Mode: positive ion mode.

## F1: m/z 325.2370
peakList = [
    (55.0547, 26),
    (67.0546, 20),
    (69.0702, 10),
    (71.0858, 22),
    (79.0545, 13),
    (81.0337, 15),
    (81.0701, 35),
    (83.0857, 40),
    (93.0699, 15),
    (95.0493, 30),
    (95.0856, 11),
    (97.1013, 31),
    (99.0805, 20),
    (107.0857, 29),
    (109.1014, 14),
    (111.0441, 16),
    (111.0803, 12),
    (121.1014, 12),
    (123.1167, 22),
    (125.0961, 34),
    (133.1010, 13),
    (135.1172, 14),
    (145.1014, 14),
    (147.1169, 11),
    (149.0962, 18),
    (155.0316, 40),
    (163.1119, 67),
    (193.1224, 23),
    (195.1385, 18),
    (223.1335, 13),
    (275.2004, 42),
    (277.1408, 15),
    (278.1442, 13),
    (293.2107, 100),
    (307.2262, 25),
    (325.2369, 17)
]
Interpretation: Composition C19H33O4+; not identified further. Confidence 1.00. Observed at 3.9 min.
Annotated peaks: 55.0547 C4H7+ | 67.0546 C5H7+ | 69.0702 C5H9+ | 71.0858 C5H11+ | 79.0545 C6H7+ | 81.0337 C5H5O+ | 81.0701 C6H9+ | 83.0857 C6H11+ | 93.0699 C7H9+ | 95.0493 C6H7O+ | 95.0856 C7H11+ | 97.1013 C7H13+ | 99.0805 C6H11O+ | 107.0857 C8H11+ | 109.1014 C8H13+ | 111.0441 C6H7O2+ | 111.0803 C7H11O+ | 121.1014 C9H13+ | 123.1167 C9H15+ | 125.0961 C8H13O+ | 133.1010 C10H13+ loss of C9H20O4 | 135.1172 C10H15+ loss of C9H18O4 | 145.1014 C11H13+ loss of C8H20O4 | 147.1169 C11H15+ loss of C8H18O4 | 149.0962 C10H13O+ loss of C9H20O3 | 163.1119 C11H15O+ loss of C8H18O3 | 193.1224 C12H17O2+ loss of C7H16O2 | 195.1385 C12H19O2+ loss of C7H14O2 | 223.1335 C13H19O3+ loss of C6H14O | 275.2004 C18H27O2+ loss of CH6O2 | 293.2107 C18H29O3+ loss of CH4O | 307.2262 C19H31O3+ loss of H2O | 325.2369 precursor

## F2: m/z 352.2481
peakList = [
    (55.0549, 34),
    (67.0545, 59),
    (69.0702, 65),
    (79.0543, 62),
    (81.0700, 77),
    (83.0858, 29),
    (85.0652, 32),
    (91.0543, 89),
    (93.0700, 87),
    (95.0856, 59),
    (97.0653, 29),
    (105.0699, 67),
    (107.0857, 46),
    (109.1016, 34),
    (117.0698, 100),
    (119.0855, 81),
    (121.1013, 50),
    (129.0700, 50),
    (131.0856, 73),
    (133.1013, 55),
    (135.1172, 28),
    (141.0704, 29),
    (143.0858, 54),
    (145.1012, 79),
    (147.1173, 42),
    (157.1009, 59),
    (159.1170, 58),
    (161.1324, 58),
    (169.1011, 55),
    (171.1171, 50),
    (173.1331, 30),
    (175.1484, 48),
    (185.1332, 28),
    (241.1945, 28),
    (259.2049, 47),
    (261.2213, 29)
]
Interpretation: Ion C20H34NO4+, likely [M+NH4]+ of C20H30O4; structure open. Class: Fatty Acyls. Confidence 0.95. Observed at 3.9 min.
Annotated peaks: 55.0549 C4H7+ | 67.0545 C5H7+ | 69.0702 C5H9+ | 79.0543 C6H7+ | 81.0700 C6H9+ | 83.0858 C6H11+ | 85.0652 C5H9O+ | 91.0543 C7H7+ | 93.0700 C7H9+ | 95.0856 C7H11+ | 97.0653 C6H9O+ | 105.0699 C8H9+ | 107.0857 C8H11+ | 109.1016 C8H13+ | 117.0698 C9H9+ | 119.0855 C9H11+ | 121.1013 C9H13+ | 129.0700 C10H9+ | 131.0856 C10H11+ | 133.1013 C10H13+ | 135.1172 C10H15+ | 141.0704 C11H9+ | 143.0858 C11H11+ | 145.1012 C11H13+ | 147.1173 C11H15+ | 157.1009 C12H13+ loss of C8H21NO4 | 159.1170 C12H15+ loss of C8H19NO4 | 161.1324 C12H17+ loss of C8H17NO4 | 169.1011 C13H13+ loss of C7H21NO4 | 171.1171 C13H15+ loss of C7H19NO4 | 173.1331 C13H17+ loss of C7H17NO4 | 175.1484 C13H19+ loss of C7H15NO4 | 185.1332 C14H17+ loss of C6H17NO4 | 241.1945 C18H25+ loss of C2H9NO4 | 259.2049 C18H27O+ loss of C2H7NO3 | 261.2213 C18H29O+ loss of C2H5NO3

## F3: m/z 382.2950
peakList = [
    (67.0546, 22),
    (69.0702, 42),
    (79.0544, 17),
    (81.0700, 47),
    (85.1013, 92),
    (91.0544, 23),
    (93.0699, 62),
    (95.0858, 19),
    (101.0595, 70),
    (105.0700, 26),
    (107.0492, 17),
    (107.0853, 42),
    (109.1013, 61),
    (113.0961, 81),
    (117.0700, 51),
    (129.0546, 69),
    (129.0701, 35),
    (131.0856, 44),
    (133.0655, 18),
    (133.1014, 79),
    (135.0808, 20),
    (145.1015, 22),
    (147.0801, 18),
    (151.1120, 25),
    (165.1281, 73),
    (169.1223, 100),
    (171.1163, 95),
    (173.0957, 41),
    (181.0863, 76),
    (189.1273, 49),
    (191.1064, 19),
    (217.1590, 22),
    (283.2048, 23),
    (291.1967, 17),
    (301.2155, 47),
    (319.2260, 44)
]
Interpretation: Composition C22H40NO4+; not identified further. Confidence 1.00. Observed at 4.0 min.
Annotated peaks: 67.0546 C5H7+ | 69.0702 C5H9+ | 79.0544 C6H7+ | 81.0700 C6H9+ | 85.1013 C6H13+ | 91.0544 C7H7+ | 93.0699 C7H9+ | 95.0858 C7H11+ | 101.0595 C5H9O2+ | 105.0700 C8H9+ | 107.0492 C7H7O+ | 107.0853 C8H11+ | 109.1013 C8H13+ | 113.0961 C7H13O+ | 117.0700 C9H9+ | 129.0546 C6H9O3+ | 129.0701 C10H9+ | 131.0856 C10H11+ | 133.0655 C9H9O+ | 133.1014 C10H13+ | 135.0808 C9H11O+ | 145.1015 C11H13+ | 147.0801 C10H11O+ | 151.1120 C10H15O+ | 165.1281 C11H17O+ | 169.1223 C10H17O2+ | 171.1163 C13H15+ | 173.0957 C12H13O+ | 181.0863 C10H13O3+ | 189.1273 C13H17O+ loss of C9H23NO3 | 191.1064 C12H15O2+ loss of C10H25NO2 | 283.2048 C20H27O+ loss of C2H13NO3 | 301.2155 C20H29O2+ loss of C2H11NO2 | 319.2260 C20H31O3+ loss of C2H9NO

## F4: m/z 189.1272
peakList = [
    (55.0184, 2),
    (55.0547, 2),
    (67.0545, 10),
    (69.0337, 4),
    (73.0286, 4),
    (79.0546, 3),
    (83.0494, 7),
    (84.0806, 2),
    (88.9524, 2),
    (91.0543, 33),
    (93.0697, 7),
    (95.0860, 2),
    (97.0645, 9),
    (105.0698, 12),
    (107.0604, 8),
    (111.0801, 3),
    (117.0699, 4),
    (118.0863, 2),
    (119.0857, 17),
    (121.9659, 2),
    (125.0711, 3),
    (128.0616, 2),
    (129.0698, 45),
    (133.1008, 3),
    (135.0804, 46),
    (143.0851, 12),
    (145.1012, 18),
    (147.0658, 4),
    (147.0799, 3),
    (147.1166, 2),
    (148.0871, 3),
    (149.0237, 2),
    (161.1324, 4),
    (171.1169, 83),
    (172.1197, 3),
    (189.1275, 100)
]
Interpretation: Composition C13H17O+; not identified further. Confidence 1.00. May be an in-source fragment of F3. Observed at 4.0 min.
Annotated peaks: 67.0545 C5H7+ loss of C8H10O | 69.0337 C4H5O+ loss of C9H12 | 83.0494 C5H7O+ loss of C8H10 | 91.0543 C7H7+ loss of C6H10O | 93.0697 C7H9+ loss of C6H8O | 97.0645 C6H9O+ loss of C7H8 | 105.0698 C8H9+ loss of C5H8O | 111.0801 C7H11O+ loss of C6H6 | 117.0699 C9H9+ loss of C4H8O | 119.0857 C9H11+ loss of C4H6O | 129.0698 C10H9+ loss of C3H8O | 135.0804 C9H11O+ loss of C4H6 | 143.0851 C11H11+ loss of C2H6O | 145.1012 C11H13+ loss of C2H4O | 161.1324 C12H17+ loss of CO | 171.1169 C13H15+ loss of H2O | 189.1275 precursor

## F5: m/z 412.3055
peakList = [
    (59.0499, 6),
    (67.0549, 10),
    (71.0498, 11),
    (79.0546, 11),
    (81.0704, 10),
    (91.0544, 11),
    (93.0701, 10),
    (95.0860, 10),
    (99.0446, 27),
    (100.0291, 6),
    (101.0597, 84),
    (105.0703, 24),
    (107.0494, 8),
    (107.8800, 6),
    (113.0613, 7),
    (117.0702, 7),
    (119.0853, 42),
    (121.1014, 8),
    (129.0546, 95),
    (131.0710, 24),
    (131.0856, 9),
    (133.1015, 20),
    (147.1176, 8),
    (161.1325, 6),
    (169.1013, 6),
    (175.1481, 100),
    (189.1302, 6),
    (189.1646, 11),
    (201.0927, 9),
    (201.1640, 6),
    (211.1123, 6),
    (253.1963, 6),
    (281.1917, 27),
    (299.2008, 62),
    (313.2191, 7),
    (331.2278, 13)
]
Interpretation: Ion C23H42NO5+, likely [M+NH4]+ of C23H38O5; structure open. Confidence 0.94. Observed at 4.0 min.
Annotated peaks: 59.0499 C3H7O+ | 67.0549 C5H7+ | 71.0498 C4H7O+ | 79.0546 C6H7+ | 81.0704 C6H9+ | 91.0544 C7H7+ | 93.0701 C7H9+ | 95.0860 C7H11+ | 99.0446 C5H7O2+ | 101.0597 C5H9O2+ | 105.0703 C8H9+ | 107.0494 C7H7O+ | 117.0702 C9H9+ | 119.0853 C9H11+ | 121.1014 C9H13+ | 129.0546 C6H9O3+ | 131.0710 C6H11O3+ | 131.0856 C10H11+ | 133.1015 C10H13+ | 147.1176 C11H15+ | 161.1325 C12H17+ | 169.1013 C13H13+ | 175.1481 C13H19+ | 189.1646 C14H21+ | 201.1640 C15H21+ | 211.1123 C15H15O+ | 299.2008 C20H27O2+ loss of C3H15NO3 | 331.2278 C21H31O3+ loss of C2H11NO2

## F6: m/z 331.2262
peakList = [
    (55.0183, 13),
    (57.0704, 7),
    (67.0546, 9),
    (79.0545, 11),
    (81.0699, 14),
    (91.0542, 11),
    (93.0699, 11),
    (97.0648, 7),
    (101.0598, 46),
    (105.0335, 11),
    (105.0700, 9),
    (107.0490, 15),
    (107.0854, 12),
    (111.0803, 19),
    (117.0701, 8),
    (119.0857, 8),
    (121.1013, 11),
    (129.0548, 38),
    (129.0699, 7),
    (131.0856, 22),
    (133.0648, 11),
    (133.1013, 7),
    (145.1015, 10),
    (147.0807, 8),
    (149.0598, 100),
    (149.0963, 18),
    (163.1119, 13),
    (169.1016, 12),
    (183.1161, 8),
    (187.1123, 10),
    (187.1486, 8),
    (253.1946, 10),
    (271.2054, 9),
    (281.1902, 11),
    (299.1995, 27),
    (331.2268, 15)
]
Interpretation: Composition C21H31O3+; not identified further. Confidence 1.00. Observed at 4.0 min.
Annotated peaks: 55.0183 C3H3O+ | 57.0704 C4H9+ | 67.0546 C5H7+ | 79.0545 C6H7+ | 81.0699 C6H9+ | 91.0542 C7H7+ | 93.0699 C7H9+ | 97.0648 C6H9O+ | 101.0598 C5H9O2+ | 105.0335 C7H5O+ | 105.0700 C8H9+ | 107.0490 C7H7O+ | 107.0854 C8H11+ | 111.0803 C7H11O+ | 117.0701 C9H9+ | 119.0857 C9H11+ | 121.1013 C9H13+ | 129.0548 C6H9O3+ | 129.0699 C10H9+ | 131.0856 C10H11+ | 133.0648 C9H9O+ loss of C12H22O2 | 133.1013 C10H13+ loss of C11H18O3 | 145.1015 C11H13+ loss of C10H18O3 | 147.0807 C10H11O+ loss of C11H20O2 | 149.0598 C9H9O2+ loss of C12H22O | 149.0963 C10H13O+ loss of C11H18O2 | 163.1119 C11H15O+ loss of C10H16O2 | 169.1016 C13H13+ loss of C8H18O3 | 183.1161 C14H15+ loss of C7H16O3 | 187.1123 C13H15O+ loss of C8H16O2 | 187.1486 C14H19+ loss of C7H12O3 | 253.1946 C19H25+ loss of C2H6O3 | 271.2054 C19H27O+ loss of C2H4O2 | 281.1902 C20H25O+ loss of CH6O2 | 299.1995 C20H27O2+ loss of CH4O | 331.2268 precursor

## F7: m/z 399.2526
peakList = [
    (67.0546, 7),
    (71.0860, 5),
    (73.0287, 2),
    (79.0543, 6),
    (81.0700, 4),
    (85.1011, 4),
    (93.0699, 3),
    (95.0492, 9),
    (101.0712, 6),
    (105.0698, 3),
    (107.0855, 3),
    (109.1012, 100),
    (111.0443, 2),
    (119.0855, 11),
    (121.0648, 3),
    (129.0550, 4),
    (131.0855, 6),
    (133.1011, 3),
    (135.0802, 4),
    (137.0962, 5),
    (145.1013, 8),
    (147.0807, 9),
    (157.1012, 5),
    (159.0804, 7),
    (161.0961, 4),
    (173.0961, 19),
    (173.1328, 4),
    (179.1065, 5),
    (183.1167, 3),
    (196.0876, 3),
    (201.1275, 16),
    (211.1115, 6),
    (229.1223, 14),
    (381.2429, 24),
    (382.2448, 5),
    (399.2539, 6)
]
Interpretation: Composition C25H35O4+; not identified further. Class: Prenol lipids. Confidence 0.97. Observed at 4.0 min.
Annotated peaks: 67.0546 C5H7+ | 71.0860 C5H11+ | 79.0543 C6H7+ | 81.0700 C6H9+ | 85.1011 C6H13+ | 95.0492 C6H7O+ | 109.1012 C8H13+ | 119.0855 C9H11+ | 129.0550 C6H9O3+ | 131.0855 C10H11+ | 135.0802 C9H11O+ | 137.0962 C9H13O+ | 145.1013 C11H13+ | 147.0807 C10H11O+ | 157.1012 C12H13+ | 159.0804 C11H11O+ | 161.0961 C11H13O+ | 173.0961 C12H13O+ | 173.1328 C13H17+ | 179.1065 C11H15O2+ | 201.1275 C14H17O+ loss of C11H18O3 | 211.1115 C15H15O+ loss of C10H20O3 | 229.1223 C15H17O2+ loss of C10H18O2 | 381.2429 C25H33O3+ loss of H2O | 399.2539 precursor

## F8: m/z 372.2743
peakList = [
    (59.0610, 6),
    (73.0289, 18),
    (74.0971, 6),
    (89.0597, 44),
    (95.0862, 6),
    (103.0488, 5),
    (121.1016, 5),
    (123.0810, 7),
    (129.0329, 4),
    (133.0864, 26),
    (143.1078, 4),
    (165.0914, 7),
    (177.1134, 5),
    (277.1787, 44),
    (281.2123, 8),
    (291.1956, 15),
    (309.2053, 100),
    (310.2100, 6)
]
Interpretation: Ion C20H38NO5+, likely [M+NH4]+ of C20H34O5; structure open. Confidence 0.98. Observed at 4.0 min.
Annotated peaks: 73.0289 C3H5O2+ | 95.0862 C7H11+ | 121.1016 C9H13+ | 123.0810 C8H11O+ | 129.0329 C9H5O+ | 165.0914 C10H13O2+ | 277.1787 C17H25O3+ loss of C3H13NO2 | 281.2123 C17H29O3+ loss of C3H9NO2 | 291.1956 C18H27O3+ loss of C2H11NO2 | 309.2053 C18H29O4+ loss of C2H9NO

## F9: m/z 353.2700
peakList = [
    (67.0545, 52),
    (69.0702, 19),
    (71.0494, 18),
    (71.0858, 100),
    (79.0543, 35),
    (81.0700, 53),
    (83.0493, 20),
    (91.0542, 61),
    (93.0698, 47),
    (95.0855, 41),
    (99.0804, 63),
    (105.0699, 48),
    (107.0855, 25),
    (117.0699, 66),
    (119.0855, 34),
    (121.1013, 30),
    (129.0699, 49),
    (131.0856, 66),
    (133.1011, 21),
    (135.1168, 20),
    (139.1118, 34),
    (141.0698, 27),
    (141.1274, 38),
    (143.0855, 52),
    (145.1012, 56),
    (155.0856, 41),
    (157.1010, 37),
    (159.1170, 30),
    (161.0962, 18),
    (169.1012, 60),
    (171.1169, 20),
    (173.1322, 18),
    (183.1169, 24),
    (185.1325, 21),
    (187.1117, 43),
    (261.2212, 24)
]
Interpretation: Ion formula probably C21H37O4+. Confidence 0.66. Observed at 4.1 min.
Annotated peaks: 67.0545 C5H7+ | 69.0702 C5H9+ | 71.0494 C4H7O+ | 71.0858 C5H11+ | 79.0543 C6H7+ | 81.0700 C6H9+ | 83.0493 C5H7O+ | 91.0542 C7H7+ | 93.0698 C7H9+ | 95.0855 C7H11+ | 99.0804 C6H11O+ | 105.0699 C8H9+ | 107.0855 C8H11+ | 117.0699 C9H9+ | 119.0855 C9H11+ | 121.1013 C9H13+ | 129.0699 C10H9+ | 131.0856 C10H11+ | 133.1011 C10H13+ | 135.1168 C10H15+ | 139.1118 C9H15O+ | 141.0698 C11H9+ | 141.1274 C9H17O+ | 143.0855 C11H11+ | 145.1012 C11H13+ | 155.0856 C12H11+ loss of C9H26O4 | 157.1010 C12H13+ loss of C9H24O4 | 159.1170 C12H15+ loss of C9H22O4 | 161.0962 C11H13O+ loss of C10H24O3 | 169.1012 C13H13+ loss of C8H24O4 | 171.1169 C13H15+ loss of C8H22O4 | 173.1322 C13H17+ loss of C8H20O4 | 183.1169 C14H15+ loss of C7H22O4 | 185.1325 C14H17+ loss of C7H20O4 | 187.1117 C13H15O+ loss of C8H22O3 | 261.2212 C18H29O+ loss of C3H8O3

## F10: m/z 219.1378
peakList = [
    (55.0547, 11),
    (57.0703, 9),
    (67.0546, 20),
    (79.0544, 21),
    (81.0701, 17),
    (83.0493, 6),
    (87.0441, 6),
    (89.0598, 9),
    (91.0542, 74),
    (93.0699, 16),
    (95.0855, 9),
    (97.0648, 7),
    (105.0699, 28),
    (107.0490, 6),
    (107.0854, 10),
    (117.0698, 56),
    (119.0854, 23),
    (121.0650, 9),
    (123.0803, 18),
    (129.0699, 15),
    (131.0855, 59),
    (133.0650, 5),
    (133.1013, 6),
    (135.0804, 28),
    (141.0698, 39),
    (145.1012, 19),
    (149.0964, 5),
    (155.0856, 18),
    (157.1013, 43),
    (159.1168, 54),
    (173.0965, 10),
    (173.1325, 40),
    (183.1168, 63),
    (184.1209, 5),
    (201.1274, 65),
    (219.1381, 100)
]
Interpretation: Composition C14H19O2+; not identified further. Confidence 1.00. Observed at 4.1 min.
Annotated peaks: 55.0547 C4H7+ loss of C10H12O2 | 57.0703 C4H9+ loss of C10H10O2 | 67.0546 C5H7+ loss of C9H12O2 | 79.0544 C6H7+ loss of C8H12O2 | 81.0701 C6H9+ loss of C8H10O2 | 83.0493 C5H7O+ loss of C9H12O | 87.0441 C4H7O2+ loss of C10H12 | 91.0542 C7H7+ loss of C7H12O2 | 93.0699 C7H9+ loss of C7H10O2 | 95.0855 C7H11+ loss of C7H8O2 | 97.0648 C6H9O+ loss of C8H10O | 105.0699 C8H9+ loss of C6H10O2 | 107.0490 C7H7O+ loss of C7H12O | 107.0854 C8H11+ loss of C6H8O2 | 117.0698 C9H9+ loss of C5H10O2 | 119.0854 C9H11+ loss of C5H8O2 | 121.0650 C8H9O+ loss of C6H10O | 123.0803 C8H11O+ loss of C6H8O | 129.0699 C10H9+ loss of C4H10O2 | 131.0855 C10H11+ loss of C4H8O2 | 133.0650 C9H9O+ loss of C5H10O | 133.1013 C10H13+ loss of C4H6O2 | 135.0804 C9H11O+ loss of C5H8O | 141.0698 C11H9+ loss of C3H10O2 | 145.1012 C11H13+ loss of C3H6O2 | 149.0964 C10H13O+ loss of C4H6O | 155.0856 C12H11+ loss of C2H8O2 | 157.1013 C12H13+ loss of C2H6O2 | 159.1168 C12H15+ loss of C2H4O2 | 173.0965 C12H13O+ loss of C2H6O | 173.1325 C13H17+ loss of CH2O2 | 183.1168 C14H15+ loss of 2 H2O | 201.1274 C14H17O+ loss of H2O | 219.1381 precursor

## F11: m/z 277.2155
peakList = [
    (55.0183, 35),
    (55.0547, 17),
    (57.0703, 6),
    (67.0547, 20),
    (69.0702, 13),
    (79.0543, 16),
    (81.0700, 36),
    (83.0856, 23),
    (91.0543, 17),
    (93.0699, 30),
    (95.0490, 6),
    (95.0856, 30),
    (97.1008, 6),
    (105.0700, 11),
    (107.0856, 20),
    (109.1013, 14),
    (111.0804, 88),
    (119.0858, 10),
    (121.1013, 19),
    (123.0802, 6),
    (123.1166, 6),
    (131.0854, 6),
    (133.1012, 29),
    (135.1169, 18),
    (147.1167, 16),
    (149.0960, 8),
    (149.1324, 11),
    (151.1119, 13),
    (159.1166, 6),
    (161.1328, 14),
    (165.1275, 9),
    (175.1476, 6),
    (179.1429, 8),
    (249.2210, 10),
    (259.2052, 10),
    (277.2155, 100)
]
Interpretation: Composition C18H29O2+; not identified further. Confidence 1.00. Observed at 4.1 min.
Annotated peaks: 55.0183 C3H3O+ | 55.0547 C4H7+ | 57.0703 C4H9+ | 67.0547 C5H7+ | 69.0702 C5H9+ | 79.0543 C6H7+ loss of C12H22O2 | 81.0700 C6H9+ loss of C12H20O2 | 83.0856 C6H11+ loss of C12H18O2 | 91.0543 C7H7+ loss of C11H22O2 | 93.0699 C7H9+ loss of C11H20O2 | 95.0490 C6H7O+ loss of C12H22O | 95.0856 C7H11+ loss of C11H18O2 | 97.1008 C7H13+ loss of C11H16O2 | 105.0700 C8H9+ loss of C10H20O2 | 107.0856 C8H11+ loss of C10H18O2 | 109.1013 C8H13+ loss of C10H16O2 | 111.0804 C7H11O+ loss of C11H18O | 119.0858 C9H11+ loss of C9H18O2 | 121.1013 C9H13+ loss of C9H16O2 | 123.0802 C8H11O+ loss of C10H18O | 123.1166 C9H15+ loss of C9H14O2 | 131.0854 C10H11+ loss of C8H18O2 | 133.1012 C10H13+ loss of C8H16O2 | 135.1169 C10H15+ loss of C8H14O2 | 147.1167 C11H15+ loss of C7H14O2 | 149.0960 C10H13O+ loss of C8H16O | 149.1324 C11H17+ loss of C7H12O2 | 151.1119 C10H15O+ loss of C8H14O | 159.1166 C12H15+ loss of C6H14O2 | 161.1328 C12H17+ loss of C6H12O2 | 165.1275 C11H17O+ loss of C7H12O | 175.1476 C13H19+ loss of C5H10O2 | 179.1429 C12H19O+ loss of C6H10O | 249.2210 C17H29O+ loss of CO | 259.2052 C18H27O+ loss of H2O | 277.2155 precursor

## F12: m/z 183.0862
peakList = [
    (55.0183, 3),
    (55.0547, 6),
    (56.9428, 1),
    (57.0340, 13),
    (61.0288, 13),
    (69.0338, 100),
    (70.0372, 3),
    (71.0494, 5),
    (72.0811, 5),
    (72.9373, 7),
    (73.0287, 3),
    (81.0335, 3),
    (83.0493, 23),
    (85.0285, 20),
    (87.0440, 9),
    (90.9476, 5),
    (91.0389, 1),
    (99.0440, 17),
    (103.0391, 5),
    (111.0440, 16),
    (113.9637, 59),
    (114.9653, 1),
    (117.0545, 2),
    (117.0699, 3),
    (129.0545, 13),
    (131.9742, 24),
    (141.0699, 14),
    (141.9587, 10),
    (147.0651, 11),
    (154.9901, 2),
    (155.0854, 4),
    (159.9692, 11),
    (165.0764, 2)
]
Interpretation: Ion C6H15O6+, likely [M+H]+ of C6H14O6; structure open. Confidence 0.99. Observed at 4.1 min.
Ranked candidates for C6H14O6 [M+H]+: Mannitol, OCC(O)C(O)C(O)C(O)CO: 40% | not listed: 60%
Annotated peaks: 55.0547 C4H7+ loss of C2H8O6 | 57.0340 C3H5O+ loss of C3H10O5 | 61.0288 C2H5O2+ loss of C4H10O4 | 69.0338 C4H5O+ loss of C2H10O5 | 71.0494 C4H7O+ loss of C2H8O5 | 83.0493 C5H7O+ loss of CH8O5 | 85.0285 C4H5O2+ loss of C2H10O4 | 87.0440 C4H7O2+ loss of C2H8O4 | 99.0440 C5H7O2+ loss of CH8O4 | 103.0391 C4H7O3+ loss of C2H8O3 | 111.0440 C6H7O2+ loss of H8O4 | 129.0545 C6H9O3+ loss of 3 H2O | 147.0651 C6H11O4+ loss of 2 H2O

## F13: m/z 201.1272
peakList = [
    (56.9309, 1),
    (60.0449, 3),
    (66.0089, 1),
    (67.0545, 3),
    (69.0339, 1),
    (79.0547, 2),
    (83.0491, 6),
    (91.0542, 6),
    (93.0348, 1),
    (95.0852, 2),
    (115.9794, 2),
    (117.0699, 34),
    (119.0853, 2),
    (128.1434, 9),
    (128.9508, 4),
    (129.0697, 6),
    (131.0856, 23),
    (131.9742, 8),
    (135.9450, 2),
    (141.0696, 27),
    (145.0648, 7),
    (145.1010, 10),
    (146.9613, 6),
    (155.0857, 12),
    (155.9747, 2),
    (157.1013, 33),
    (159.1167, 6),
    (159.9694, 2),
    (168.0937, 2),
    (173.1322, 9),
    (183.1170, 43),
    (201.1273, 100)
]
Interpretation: Composition C14H17O+; not identified further. Confidence 1.00. May be an in-source fragment of F7. Observed at 4.1 min.
Annotated peaks: 67.0545 C5H7+ loss of C9H10O | 79.0547 C6H7+ loss of C8H10O | 83.0491 C5H7O+ loss of C9H10 | 91.0542 C7H7+ loss of C7H10O | 95.0852 C7H11+ loss of C7H6O | 117.0699 C9H9+ loss of C5H8O | 119.0853 C9H11+ loss of C5H6O | 129.0697 C10H9+ loss of C4H8O | 131.0856 C10H11+ loss of C4H6O | 141.0696 C11H9+ loss of C3H8O | 145.0648 C10H9O+ loss of C4H8 | 145.1010 C11H13+ loss of C3H4O | 155.0857 C12H11+ loss of C2H6O | 157.1013 C12H13+ loss of C2H4O | 159.1167 C12H15+ loss of C2H2O | 173.1322 C13H17+ loss of CO | 183.1170 C14H15+ loss of H2O | 201.1273 precursor

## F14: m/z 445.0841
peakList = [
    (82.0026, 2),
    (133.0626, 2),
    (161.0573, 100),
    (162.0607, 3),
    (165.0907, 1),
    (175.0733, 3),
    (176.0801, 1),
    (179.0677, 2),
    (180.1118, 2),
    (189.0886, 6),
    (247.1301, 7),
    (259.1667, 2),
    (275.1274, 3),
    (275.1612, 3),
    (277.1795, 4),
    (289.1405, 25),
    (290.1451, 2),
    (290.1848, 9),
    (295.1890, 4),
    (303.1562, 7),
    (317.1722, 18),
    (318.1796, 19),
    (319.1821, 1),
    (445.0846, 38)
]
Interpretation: No annotation. Observed at 4.1 min.

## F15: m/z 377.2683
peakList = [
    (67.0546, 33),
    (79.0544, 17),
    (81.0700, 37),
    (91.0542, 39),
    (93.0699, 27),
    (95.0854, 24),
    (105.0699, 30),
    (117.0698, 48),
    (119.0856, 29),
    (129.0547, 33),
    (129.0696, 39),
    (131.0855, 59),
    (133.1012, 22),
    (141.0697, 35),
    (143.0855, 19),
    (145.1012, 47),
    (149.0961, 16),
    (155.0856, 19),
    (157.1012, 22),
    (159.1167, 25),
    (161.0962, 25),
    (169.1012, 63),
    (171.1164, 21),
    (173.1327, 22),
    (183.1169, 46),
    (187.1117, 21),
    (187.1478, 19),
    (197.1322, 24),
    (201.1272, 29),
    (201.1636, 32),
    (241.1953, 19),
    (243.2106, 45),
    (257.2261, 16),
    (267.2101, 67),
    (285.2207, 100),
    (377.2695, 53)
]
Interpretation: Composition C23H37O4+; not identified further. Confidence 0.99. Observed at 4.1 min.
Annotated peaks: 67.0546 C5H7+ | 79.0544 C6H7+ | 81.0700 C6H9+ | 91.0542 C7H7+ | 93.0699 C7H9+ | 95.0854 C7H11+ | 105.0699 C8H9+ | 117.0698 C9H9+ | 119.0856 C9H11+ | 129.0547 C6H9O3+ | 129.0696 C10H9+ | 131.0855 C10H11+ | 133.1012 C10H13+ | 141.0697 C11H9+ | 143.0855 C11H11+ | 145.1012 C11H13+ | 149.0961 C10H13O+ | 155.0856 C12H11+ | 157.1012 C12H13+ | 159.1167 C12H15+ | 161.0962 C11H13O+ | 169.1012 C13H13+ | 171.1164 C13H15+ | 173.1327 C13H17+ | 183.1169 C14H15+ loss of C9H22O4 | 187.1117 C13H15O+ loss of C10H22O3 | 187.1478 C14H19+ loss of C9H18O4 | 197.1322 C15H17+ loss of C8H20O4 | 201.1272 C14H17O+ loss of C9H20O3 | 201.1636 C15H21+ loss of C8H16O4 | 241.1953 C18H25+ loss of C5H12O4 | 243.2106 C18H27+ loss of C5H10O4 | 257.2261 C19H29+ loss of C4H8O4 | 267.2101 C20H27+ loss of C3H10O4 | 285.2207 C20H29O+ loss of C3H8O3 | 377.2695 precursor

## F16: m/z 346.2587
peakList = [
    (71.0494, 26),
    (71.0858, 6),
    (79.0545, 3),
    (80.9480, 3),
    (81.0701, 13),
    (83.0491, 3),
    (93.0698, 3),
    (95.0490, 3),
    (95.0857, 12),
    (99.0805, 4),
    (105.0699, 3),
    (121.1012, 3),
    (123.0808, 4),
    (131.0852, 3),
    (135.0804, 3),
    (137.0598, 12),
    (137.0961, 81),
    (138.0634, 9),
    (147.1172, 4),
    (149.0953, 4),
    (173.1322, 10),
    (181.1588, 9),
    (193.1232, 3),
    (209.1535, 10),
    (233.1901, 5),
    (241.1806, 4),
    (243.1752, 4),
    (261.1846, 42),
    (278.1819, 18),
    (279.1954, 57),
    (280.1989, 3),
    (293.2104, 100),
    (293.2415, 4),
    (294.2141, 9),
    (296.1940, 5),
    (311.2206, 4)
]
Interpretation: Ion C18H36NO5+, likely [M+NH4]+ of C18H32O5; structure open. Confidence 0.99. Observed at 4.1 min.
Annotated peaks: 71.0494 C4H7O+ | 71.0858 C5H11+ | 81.0701 C6H9+ | 95.0857 C7H11+ | 123.0808 C8H11O+ | 137.0598 C8H9O2+ | 137.0961 C9H13O+ | 173.1322 C13H17+ loss of C5H19NO5 | 181.1588 C12H21O+ loss of C6H15NO4 | 233.1901 C16H25O+ loss of C2H11NO4 | 261.1846 C17H25O2+ loss of CH11NO3 | 279.1954 C17H27O3+ loss of CH9NO2 | 293.2104 C18H29O3+ loss of 2 H2O + NH3 | 311.2206 C18H31O4+ loss of H2O + NH3

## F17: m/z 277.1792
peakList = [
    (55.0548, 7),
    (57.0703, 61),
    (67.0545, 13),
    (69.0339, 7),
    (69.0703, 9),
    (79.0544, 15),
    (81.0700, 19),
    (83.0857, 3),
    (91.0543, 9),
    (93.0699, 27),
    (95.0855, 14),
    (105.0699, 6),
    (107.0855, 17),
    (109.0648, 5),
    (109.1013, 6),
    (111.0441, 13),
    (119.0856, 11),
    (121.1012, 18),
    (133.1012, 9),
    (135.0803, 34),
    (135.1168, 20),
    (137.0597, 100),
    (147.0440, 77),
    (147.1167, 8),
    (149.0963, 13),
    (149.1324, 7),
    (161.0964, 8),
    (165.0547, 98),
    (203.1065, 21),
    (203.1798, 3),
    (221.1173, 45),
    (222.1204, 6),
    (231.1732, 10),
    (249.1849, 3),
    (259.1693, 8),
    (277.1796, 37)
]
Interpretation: Composition C17H25O3+; not identified further. Confidence 0.99. Observed at 4.1 min.
Annotated peaks: 55.0548 C4H7+ | 57.0703 C4H9+ | 67.0545 C5H7+ | 69.0339 C4H5O+ | 69.0703 C5H9+ | 79.0544 C6H7+ loss of C11H18O3 | 81.0700 C6H9+ loss of C11H16O3 | 91.0543 C7H7+ loss of C10H18O3 | 93.0699 C7H9+ loss of C10H16O3 | 95.0855 C7H11+ loss of C10H14O3 | 105.0699 C8H9+ loss of C9H16O3 | 107.0855 C8H11+ loss of C9H14O3 | 109.0648 C7H9O+ loss of C10H16O2 | 109.1013 C8H13+ loss of C9H12O3 | 111.0441 C6H7O2+ loss of C11H18O | 119.0856 C9H11+ loss of C8H14O3 | 121.1012 C9H13+ loss of C8H12O3 | 133.1012 C10H13+ loss of C7H12O3 | 135.0803 C9H11O+ loss of C8H14O2 | 135.1168 C10H15+ loss of C7H10O3 | 137.0597 C8H9O2+ loss of C9H16O | 147.0440 C9H7O2+ loss of C8H18O | 147.1167 C11H15+ loss of C6H10O3 | 149.0963 C10H13O+ loss of C7H12O2 | 149.1324 C11H17+ loss of C6H8O3 | 161.0964 C11H13O+ loss of C6H12O2 | 165.0547 C9H9O3+ loss of C8H16 | 203.1065 C13H15O2+ loss of C4H10O | 221.1173 C13H17O3+ loss of C4H8 | 231.1732 C16H23O+ loss of CH2O2 | 259.1693 C17H23O2+ loss of H2O | 277.1796 precursor

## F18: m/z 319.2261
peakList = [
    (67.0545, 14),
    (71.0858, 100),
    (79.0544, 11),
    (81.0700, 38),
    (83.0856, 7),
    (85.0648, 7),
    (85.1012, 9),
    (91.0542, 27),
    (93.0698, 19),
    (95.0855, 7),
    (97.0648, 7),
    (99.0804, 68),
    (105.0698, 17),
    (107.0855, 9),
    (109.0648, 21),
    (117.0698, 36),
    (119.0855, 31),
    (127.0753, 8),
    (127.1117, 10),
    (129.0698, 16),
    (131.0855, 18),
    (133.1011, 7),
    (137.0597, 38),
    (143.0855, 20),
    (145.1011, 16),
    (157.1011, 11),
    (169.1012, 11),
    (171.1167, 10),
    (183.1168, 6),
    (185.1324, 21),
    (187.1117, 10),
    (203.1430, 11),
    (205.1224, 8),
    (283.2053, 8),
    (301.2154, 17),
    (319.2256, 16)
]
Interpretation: Composition C20H31O3+; not identified further. Confidence 1.00. Observed at 4.1 min.
Annotated peaks: 67.0545 C5H7+ | 71.0858 C5H11+ | 79.0544 C6H7+ | 81.0700 C6H9+ | 83.0856 C6H11+ | 85.0648 C5H9O+ | 85.1012 C6H13+ | 91.0542 C7H7+ | 93.0698 C7H9+ | 95.0855 C7H11+ | 97.0648 C6H9O+ | 99.0804 C6H11O+ | 105.0698 C8H9+ | 107.0855 C8H11+ | 109.0648 C7H9O+ | 117.0698 C9H9+ | 119.0855 C9H11+ | 127.0753 C7H11O2+ loss of C13H20O | 127.1117 C8H15O+ loss of C12H16O2 | 129.0698 C10H9+ loss of C10H22O3 | 131.0855 C10H11+ loss of C10H20O3 | 133.1011 C10H13+ loss of C10H18O3 | 137.0597 C8H9O2+ loss of C12H22O | 143.0855 C11H11+ loss of C9H20O3 | 145.1011 C11H13+ loss of C9H18O3 | 157.1011 C12H13+ loss of C8H18O3 | 169.1012 C13H13+ loss of C7H18O3 | 171.1167 C13H15+ loss of C7H16O3 | 185.1324 C14H17+ loss of C6H14O3 | 187.1117 C13H15O+ loss of C7H16O2 | 203.1430 C14H19O+ loss of C6H12O2 | 205.1224 C13H17O2+ loss of C7H14O | 283.2053 C20H27O+ loss of 2 H2O | 301.2154 C20H29O2+ loss of H2O | 319.2256 precursor

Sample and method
Source given for the study: environmental samples
Mass spectrometer: Q Exactive
Preparation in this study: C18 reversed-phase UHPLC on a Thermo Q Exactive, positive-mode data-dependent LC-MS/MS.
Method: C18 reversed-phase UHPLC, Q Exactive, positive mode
Title: EMP 500 Metabolomics
Keywords: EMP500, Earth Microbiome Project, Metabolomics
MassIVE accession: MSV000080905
